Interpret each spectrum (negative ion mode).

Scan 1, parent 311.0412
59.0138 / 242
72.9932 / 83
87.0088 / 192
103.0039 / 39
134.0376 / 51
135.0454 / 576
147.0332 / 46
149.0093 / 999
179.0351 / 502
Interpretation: Putatively caftaric acid (C13H12O9, [M-H]-): O=C(C=Cc1ccc(O)c(O)c1)OC(C(=O)O)C(O)C(=O)O. Class: Cinnamic acids and derivatives. CE 27.5.
Peak assignments: 59.0138: C2H3O2- acetate or sugar cross-ring ion; 72.9932: C2HO3-; 87.0088: C3H3O3-; 103.0039: C3H3O4-; 135.0454: C8H7O2- (loss of C5H4O7); 149.0093: C4H5O6- (loss of C9H6O3); 179.0351: C9H7O4- caffeate

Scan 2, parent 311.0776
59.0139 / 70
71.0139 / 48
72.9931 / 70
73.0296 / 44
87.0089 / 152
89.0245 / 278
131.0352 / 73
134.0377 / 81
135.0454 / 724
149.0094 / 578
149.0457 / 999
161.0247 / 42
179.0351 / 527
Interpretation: Formula C14H16O8, ion [M-H]-. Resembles 4-[(E)-3-(3,4-dihydroxyphenyl)prop-2-enoyl]oxy-2,3-dihydroxy-2-methylbutanoic acid (CC(O)(C(=O)O)C(O)COC(=O)C=Cc1ccc(O)c(O)c1) but not peak for peak; possibly an isomer. Alternative with the same formula: 2-[(E)-3-(3,4-dihydroxyphenyl)prop-2-enoyl]oxy-3,4-dihydroxy-2-methylbutanoic acid (CC(OC(=O)C=Cc1ccc(O)c(O)c1)(C(=O)O)C(O)CO). CE 27.5.
Peak assignments: 59.0139: C2H3O2-; 71.0139: C3H3O2-; 73.0296: C3H5O2-; 87.0089: C3H3O3-; 89.0245: C3H5O3-; 131.0352: C5H7O4- (loss of C9H8O4); 135.0454: C8H7O2- (loss of C6H8O6); 149.0457: C5H9O5- (loss of C9H6O3); 161.0247: C9H5O3- (loss of C5H10O5); 179.0351: C9H7O4- (loss of C5H8O4)

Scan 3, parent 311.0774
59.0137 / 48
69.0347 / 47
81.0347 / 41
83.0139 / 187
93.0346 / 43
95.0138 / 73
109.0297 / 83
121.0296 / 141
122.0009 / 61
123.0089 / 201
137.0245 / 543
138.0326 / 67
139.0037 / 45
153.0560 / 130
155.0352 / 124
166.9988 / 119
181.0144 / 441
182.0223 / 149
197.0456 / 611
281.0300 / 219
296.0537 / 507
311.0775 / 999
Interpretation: Likely formula C14H16O8 ([M-H]-, ion C14H15O8-). Confidence 0.99. CE 27.5.
Peak assignments: 59.0137: C2H3O2-; 69.0347: C4H5O-; 81.0347: C5H5O-; 83.0139: C4H3O2-; 93.0346: C6H5O-; 95.0138: C5H3O2-; 109.0297: C6H5O2-; 121.0296: C7H5O2- (loss of C7H10O6); 137.0245: C7H5O3- (loss of C7H10O5); 138.0326: C7H6O3-•; 153.0560: C8H9O3- (loss of C6H6O5); 155.0352: C7H7O4- (loss of C7H8O4); 181.0144: C8H5O5- (loss of C6H10O3); 182.0223: C8H6O5-•; 197.0456: C9H9O5- (loss of C5H6O3); 281.0300: C12H9O8- (loss of C2H6); 296.0537: C13H12O8-•; 311.0775: C14H15O8- precursor
Possible structures for C14H16O8 [M-H]- (probability): COc1cc(C(=O)OCC2COC(=O)C2O)cc(OC)c1O (in silico) 11%; COc1cc(C(=O)OCC2(O)COC(=O)C2)cc(OC)c1O (in silico) 7%; none of these 82%

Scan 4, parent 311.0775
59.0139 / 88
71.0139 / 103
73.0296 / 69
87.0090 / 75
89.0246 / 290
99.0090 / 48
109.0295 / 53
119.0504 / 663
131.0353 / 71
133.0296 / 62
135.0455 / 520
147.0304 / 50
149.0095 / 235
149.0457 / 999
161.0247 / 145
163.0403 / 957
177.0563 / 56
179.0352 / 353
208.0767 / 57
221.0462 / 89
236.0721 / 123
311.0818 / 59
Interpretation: Likely formula C14H16O8 ([M-H]-, ion C14H15O8-). Confidence 0.98. CE 27.5.
Peak assignments: 59.0139: C2H3O2-; 71.0139: C3H3O2-; 73.0296: C3H5O2-; 87.0090: C3H3O3-; 89.0246: C3H5O3-; 99.0090: C4H3O3-; 109.0295: C6H5O2-; 119.0504: C8H7O- (loss of C6H8O7); 131.0353: C5H7O4- (loss of C9H8O4); 133.0296: C8H5O2- (loss of C6H10O6); 135.0455: C8H7O2- (loss of C6H8O6); 147.0304: C5H7O5- (loss of C9H8O3); 149.0095: C4H5O6- (loss of C10H10O2); 149.0457: C5H9O5- (loss of C9H6O3); 161.0247: C9H5O3- (loss of C5H10O5); 163.0403: C9H7O3- (loss of C5H8O5); 177.0563: C10H9O3- (loss of C4H6O5); 179.0352: C9H7O4- (loss of C5H8O4); 221.0462: C11H9O5- (loss of C3H6O3)

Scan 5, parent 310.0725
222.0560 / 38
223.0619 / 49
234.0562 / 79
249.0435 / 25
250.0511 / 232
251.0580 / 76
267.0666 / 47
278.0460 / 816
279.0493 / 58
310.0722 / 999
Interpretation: Composition C17H12NO5-; not identified further. Confidence 0.99. CE 27.5.
Peak assignments: 222.0560: C14H8NO2- (loss of C3H4O3); 234.0562: C15H8NO2- (loss of C2H4O3); 250.0511: C15H8NO3- (loss of C2H4O2); 267.0666: C16H11O4- (loss of HNCO); 310.0722: C17H12NO5- precursor

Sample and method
Organism listed for the study: Clematis chinensis
MS platform: Q Exactive
Title: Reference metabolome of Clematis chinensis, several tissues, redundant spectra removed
